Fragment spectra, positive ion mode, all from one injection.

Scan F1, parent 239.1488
73.029   62 = C3H5O2+ (loss of C7H18O4); 84.960   132; 89.060   999 = C4H9O2+ (loss of C6H14O4); 107.070   33; 133.086   346 = C6H13O3+ (loss of C4H10O3); 195.122   155 = C8H19O5+ (loss of C2H4O); 236.037   32; 239.148   42 = C10H23O6+ (precursor)
-> The ion is C10H23O6+. May be an in-source fragment. RT 48 s.

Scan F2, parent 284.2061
73.029   146 = C3H5O2+; 89.060   999 = C4H9O2+ (loss of C8H21NO4); 90.063   78; 91.125   55; 108.047   57; 112.013   59; 133.086   585 = C6H13O3+ (loss of C6H17NO3); 151.096   51 = C6H15O4+ (loss of C6H15NO2); 239.149   428 = C10H23O6+ (loss of C2H7N)
-> Ion C12H30NO6+, likely [M+NH4]+ of C12H26O6; structure open. RT 49 s.
Structure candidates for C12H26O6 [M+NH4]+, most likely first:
  3,6,9,12,15-Pentaoxaheptadecan-1-ol, CCOCCOCCOCCOCCOCCO 0.54
  something else 0.46

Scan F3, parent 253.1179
57.070   48 = C4H9+ (loss of C8H8N2O4); 69.070   36; 84.960   91; 97.065   32; 101.884   23; 121.040   247 = C6H5N2O+ (loss of C6H12O3); 130.859   28; 159.055   57 = C9H7N2O+ (loss of C3H10O3); 235.108   999 = C12H15N2O3+ (loss of H2O); 253.119   405 = C12H17N2O4+ (precursor)
-> Best ion formula, uncertain: C12H17N2O4+. This ion alone may not settle the call. RT 66 s.

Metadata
Source given for the study: environmental samples
Mass spectrometer: Q Exactive
Preparation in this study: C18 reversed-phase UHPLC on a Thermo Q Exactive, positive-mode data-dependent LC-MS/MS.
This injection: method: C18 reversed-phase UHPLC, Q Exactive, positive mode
Data set: EMP 500 Metabolomics
Tags: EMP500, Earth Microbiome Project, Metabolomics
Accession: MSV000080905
